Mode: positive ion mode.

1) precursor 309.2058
81.071	5	C6H9+
83.086	5	C6H11+
85.029	87	C4H5O2+
87.045	17	C4H7O2+
111.081	3
115.039	94	C5H7O3+
119.086	4
121.102	6	C9H13+
133.101	13	C10H13+
137.059	6	C8H9O2+
151.075	3
157.101	3
161.096	14	C11H13O+
165.055	11	C9H9O3+
175.112	34	C12H15O+
179.107	6	C11H15O2+
193.122	17	C12H17O2+
203.107	15
221.117	100	C13H17O3+ (C5H12O lost)
221.139	5
235.133	5
239.126	3
249.184	4
253.143	24
277.180	10	C17H25O3+ (CH4O lost)
291.196	4	C18H27O3+ (H2O lost)
291.722	3
309.206	19	precursor
Result: Composition C18H29O4+; not identified further. RT = 10.0 min

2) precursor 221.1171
83.086	1
90.977	5
95.050	3	C6H7O+
95.086	1
99.044	1
105.070	1
111.044	2	C6H7O2+
119.086	2	C9H11+
123.081	1
125.060	6	C7H9O2+ (C6H8O lost)
129.055	2
133.101	5	C10H13+ (C3H4O3 lost)
135.081	1
137.060	41	C8H9O2+ (C5H8O lost)
137.096	2	C9H13O+ (C4H4O2 lost)
147.080	2
147.116	2	C11H15+ (C2H2O3 lost)
151.075	3	C9H11O2+ (C4H6O lost)
151.112	8	C10H15O+ (C3H2O2 lost)
161.096	9	C11H13O+ (C2H4O2 lost)
163.075	2	C10H11O2+ (C3H6O lost)
165.055	34	C9H9O3+ (C4H8 lost)
165.091	4	C10H13O2+ (C3H4O lost)
175.112	7	C12H15O+ (CH2O2 lost)
179.106	4
193.122	26	C12H17O2+ (CO lost)
203.106	2	C13H15O2+ (H2O lost)
221.117	100	precursor
Result: Composition C13H17O3+; not identified further. RT = 10.1 min

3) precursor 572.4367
87.045	16	C4H7O2+
89.060	100	C4H9O2+
97.102	4	C7H13+
101.096	3
103.076	11	C5H11O2+
113.133	7	C8H17+
117.091	10	C6H13O2+
131.070	6	C6H11O3+
133.086	80	C6H13O3+
171.174	18	C11H23O+
175.097	5	C8H15O4+
177.112	25	C8H17O4+
193.768	2
195.218	3
206.135	2
221.138	7	C10H21O5+
229.217	13	C14H29O2+
239.149	5	C10H23O6+
283.175	5
327.201	26
385.243	6
407.485	3
572.432	5	precursor
Result: Likely formula C28H58O10 ([M+NH4]+, ion C28H62NO10+). Class: Organooxygen compounds. RT = 10.2 min.
Structure candidates for C28H58O10 [M+NH4]+, most likely first: CCCCCCCCOCC(C)OCC(C)OCCOCCOCCOCCOCCOCCOCCO (in silico), p=0.12; CCCCCCCCCCOCCOCCOCCOCCOCCOCCOCCOCCOCCO, p=0.06; none of these, p=0.82

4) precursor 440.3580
89.060	100	C4H9O2+
90.977	11
97.102	9	C7H13+
103.076	7	C5H11O2+
113.133	13	C8H17+
117.091	13	C6H13O2+
133.086	40	C6H13O3+
147.102	12	C7H15O3+
171.174	28	C11H23O+
177.112	33	C8H17O4+
195.122	32	C8H19O5+
215.200	5
229.216	26	C14H29O2+
235.155	4	C11H23O5+
252.191	4
253.165	15	C11H25O6+
284.890	5
358.151	8
423.332	21
Result: Likely formula C22H46O7 ([M+NH4]+, ion C22H50NO7+). Class: Organooxygen compounds. RT = 10.2 min.
Structure candidates for C22H46O7 [M+NH4]+, most likely first: CCCCCCCCOCC(C)OCC(C)OCCOCCOCCOCCO (in silico), p=0.17; none of these, p=0.83

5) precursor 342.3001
79.055	7	C6H7+
80.949	20
81.070	2
83.086	5	C6H11+
85.102	4
90.977	8
93.071	3
97.102	9	C7H13+
107.086	15	C8H11+
124.112	21	C8H14N+
125.096	13	C8H13O+
135.081	5	C9H11O+
142.123	6	C8H16NO+
152.107	28	C9H14NO+
153.091	6	C9H13O2+
170.117	100	C9H16NO2+
170.190	6	C11H24N+
172.206	9	C11H26N+
179.085	4
216.923	3
293.212	5
301.076	3
324.290	40
Result: Likely formula C20H39NO3 ([M+H]+, ion C20H40NO3+). Class: Fatty Acyls. RT = 10.2 min.
Structure candidates for C20H39NO3 [M+H]+, most likely first: CCCCCCCCCCCNC(=O)CCCCCCCC(=O)O (in silico), p=0.19; none of these, p=0.81

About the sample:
Source given for the study: environmental samples
Mass spectrometer: Q Exactive
Preparation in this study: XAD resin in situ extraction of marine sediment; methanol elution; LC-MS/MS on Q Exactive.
Sample metadata: material: marine sediment; extract: XAD resin in situ extraction
Dataset: LC-MS/MS of XAD in situ extraction of marine sediment
Tags: XAD resine, Marine sediment, LC-MS/MS
